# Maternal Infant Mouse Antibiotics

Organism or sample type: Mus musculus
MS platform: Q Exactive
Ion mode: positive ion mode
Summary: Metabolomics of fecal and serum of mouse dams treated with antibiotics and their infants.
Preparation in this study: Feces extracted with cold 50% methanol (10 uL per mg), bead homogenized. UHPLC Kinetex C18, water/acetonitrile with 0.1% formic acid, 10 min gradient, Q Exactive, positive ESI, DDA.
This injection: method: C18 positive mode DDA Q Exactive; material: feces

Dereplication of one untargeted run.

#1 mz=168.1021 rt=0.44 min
#1 91.0544 | 91 C7H7+
#2 95.0493 | 37
#3 119.0494 | 130 C8H7O+
#4 139.0868 | 27
#5 140.0344 | 183
#6 149.1076 | 26
#7 150.0553 | 47
#8 151.0756 | 999 C9H11O2+
#9 152.0789 | 102
#10 154.0501 | 80
Assignment: Ion formula C9H14NO2+; adduct and structure open. Confidence 1.00.

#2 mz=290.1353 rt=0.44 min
#1 72.0812 | 999 C4H10N+
#2 86.0966 | 372 C5H12N+
#3 100.1122 | 464 C6H14N+
#4 116.0708 | 460 C5H10NO2+
#5 118.0864 | 564 C5H12NO2+
#6 129.1024 | 304 C6H13N2O+
#7 145.0974 | 558 C6H13N2O2+
#8 173.0924 | 390 C7H13N2O3+
#9 181.0974 | 344 C9H13N2O2+
#10 226.1190 | 346 C10H16N3O3+
Assignment: Ion C11H20N3O6+, likely [M+H]+ of C11H19N3O6; structure open. Confidence 0.94.
Chance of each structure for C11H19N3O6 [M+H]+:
- 40% Asp-Gly-Val, CC(C)C(NC(=O)CNC(=O)C(N)CC(=O)O)C(=O)O
- 4% Gly-Asp-Val, CC(C)C(NC(=O)C(CC(=O)O)NC(=O)CN)C(=O)O
- 56% something else

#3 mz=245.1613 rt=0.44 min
#1 70.0655 | 493 C4H8N+
#2 72.0812 | 226 C4H10N+
#3 86.0966 | 327 C5H12N+
#4 116.0708 | 156 C5H10NO2+
#5 118.0864 | 166 C5H12NO2+
#6 132.0658 | 552 C5H10NO3+
#7 181.0974 | 999 C9H13N2O2+
#8 182.1008 | 99
#9 186.1127 | 88 C9H16NO3+
#10 245.1611 | 324 C10H21N4O3+ (precursor)
Assignment: Ion C10H21N4O3+, likely [M+H]+ of C10H20N4O3; structure open. Class: Carboxylic acids and derivatives. Confidence 0.76.

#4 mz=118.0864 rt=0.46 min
#1 55.0548 | 273 C4H7+
#2 56.0501 | 167 C3H6N+
#3 58.0657 | 64 C3H8N+
#4 59.0497 | 47 C3H7O+
#5 59.0735 | 71
#6 72.0812 | 171 C4H10N+
#7 83.0494 | 60 C5H7O+
#8 100.0758 | 152 C5H10NO+
#9 101.0598 | 521 C5H9O2+
#10 118.0864 | 999 C5H12NO2+ (precursor)
Assignment: Ion formula C5H12NO2+; adduct and structure open. Possibly formed in the source. Confidence 1.00. May be an in-source fragment of 2.

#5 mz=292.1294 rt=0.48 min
#1 70.0655 | 143 C4H8N+
#2 84.0446 | 356 C4H6NO+
#3 84.0810 | 272 C5H10N+
#4 102.0551 | 143 C4H8NO2+
#5 107.0493 | 663 C7H7O+
#6 116.0707 | 280 C5H10NO2+
#7 120.0809 | 116 C8H10N+
#8 136.0759 | 999 C8H10NO+
#9 247.1080 | 625 C13H15N2O3+
#10 275.1029 | 579 C14H15N2O4+
Assignment: Ion C14H18N3O4+, likely [M+H]+ of C14H17N3O4; structure open. Confidence 0.86.
Chance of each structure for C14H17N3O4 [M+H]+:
- 20% NC(=O)CCC1NC(=O)C(Cc2ccc(O)cc2)NC1=O (in silico)
- 80% something else

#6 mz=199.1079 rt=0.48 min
#1 84.0810 | 247 C5H10N+
#2 86.0966 | 232 C5H12N+
#3 121.0762 | 299 C7H9N2+
#4 140.0708 | 999 C7H10NO2+
#5 144.1021 | 240 C7H14NO2+
#6 157.0974 | 358 C7H13N2O2+
#7 163.0868 | 491 C9H11N2O+
#8 181.0974 | 414 C9H13N2O2+
#9 182.0814 | 602 C9H12NO3+
#10 199.1078 | 587 C9H15N2O3+ (precursor)
Assignment: Ion C9H15N2O3+, likely [M+H]+ of C9H14N2O3; structure open. Confidence 0.82.

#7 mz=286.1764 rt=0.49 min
#1 70.0655 | 720 C4H8N+
#2 72.0812 | 640 C4H10N+
#3 86.0966 | 414 C5H12N+
#4 98.0602 | 370 C5H8NO+
#5 112.0507 | 516 C4H6N3O+
#6 116.0708 | 999 C5H10NO2+
#7 123.0442 | 364 C7H7O2+
#8 141.1024 | 252 C7H13N2O+
#9 154.0613 | 767 C6H8N3O2+
#10 215.1394 | 415 C10H19N2O3+
Assignment: Ion C13H24N3O4+, likely [M+H]+ of C13H23N3O4; structure open. Confidence 0.97.
Chance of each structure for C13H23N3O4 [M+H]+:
- 24% Ala-Val-Pro, CC(N)C(=O)NC(C(=O)N1CCCC1C(=O)O)C(C)C
- 4% Val-Ala-Pro, CC(NC(=O)C(N)C(C)C)C(=O)N1CCCC1C(=O)O
- 72% something else

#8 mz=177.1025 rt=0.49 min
#1 85.0286 | 63
#2 113.0598 | 76
#3 118.0322 | 200
#4 119.0163 | 54
#5 132.0810 | 118 C9H10N+
#6 137.0600 | 75
#7 160.0506 | 68
#8 160.0759 | 999 C10H10NO+
#9 161.0793 | 102
#10 177.1025 | 82 C10H13N2O+ (precursor)
Assignment: Ion C10H13N2O+, likely [M+H]+ of C10H12N2O; structure open. Confidence 0.94.

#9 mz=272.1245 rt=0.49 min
#1 70.0655 | 331 C4H8N+
#2 72.0811 | 229 C4H10N+
#3 84.0810 | 162 C5H10N+
#4 86.0966 | 106 C5H12N+
#5 116.0707 | 169 C5H10NO2+
#6 127.0504 | 201 C5H7N2O2+
#7 127.0867 | 850 C6H11N2O+
#8 155.0817 | 234 C7H11N2O2+
#9 197.0922 | 999 C9H13N2O3+
#10 226.1188 | 350 C10H16N3O3+
Assignment: Ion C11H18N3O5+, likely [M+H]+ of C11H17N3O5; structure open. Confidence 0.76.
Chance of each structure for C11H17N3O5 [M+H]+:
- 17% CC(C)C1N=C(O)C(CC(=O)NCC(=O)O)N=C1O (in silico)
- 83% something else

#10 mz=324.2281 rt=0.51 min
#1 70.0655 | 237 C4H8N+
#2 72.0812 | 236 C4H10N+
#3 120.0810 | 999 C8H10N+
#4 121.0843 | 219
#5 144.0657 | 707 C6H10NO3+
#6 158.0814 | 206 C7H12NO3+
#7 166.0865 | 583 C9H12NO2+
#8 250.1441 | 207 C14H20NO3+
#9 307.2019 | 324 C17H27N2O3+
#10 324.2285 | 927 C17H30N3O3+ (precursor)
Assignment: Best ion formula, uncertain: C17H30N3O3+. Confidence 0.53.

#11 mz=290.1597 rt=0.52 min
#1 60.0813 | 275 C3H10N+
#2 84.0810 | 175 C5H10N+
#3 85.0286 | 970 C4H5O2+
#4 101.0598 | 170 C5H9O2+
#5 111.0442 | 599 C6H7O2+
#6 129.0547 | 294 C6H9O3+
#7 165.0548 | 131
#8 213.0759 | 252 C10H13O5+
#9 231.0865 | 164 C10H15O6+
#10 290.1601 | 999 C13H24NO6+ (precursor)
Assignment: Lipid: CAR 6:1;O2 (C13H23NO6, [M+H]+). The places of the oxygens and of any double bond are not determined.

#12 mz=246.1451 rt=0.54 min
#1 86.0966 | 596 C5H12N+
#2 87.0554 | 570 C3H7N2O+
#3 104.0529 | 512
#4 116.0708 | 849 C5H10NO2+
#5 141.1024 | 804 C7H13N2O+
#6 166.0865 | 999 C9H12NO2+
#7 183.1130 | 335 C9H15N2O2+
#8 187.1079 | 592 C8H15N2O3+
#9 212.0919 | 995
#10 229.1186 | 417 C10H17N2O4+
Assignment: Ion C10H20N3O4+, likely [M+H]+ of C10H19N3O4; structure open. Confidence 0.95.
Chance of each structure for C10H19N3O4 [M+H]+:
- 18% Asparaginyl-Isoleucine, CCC(C)C(NC(=O)C(N)CC(N)=O)C(=O)O
- 4% Asn-Leu, CC(C)CC(NC(=O)C(N)CC(N)=O)C(=O)O
- 78% something else
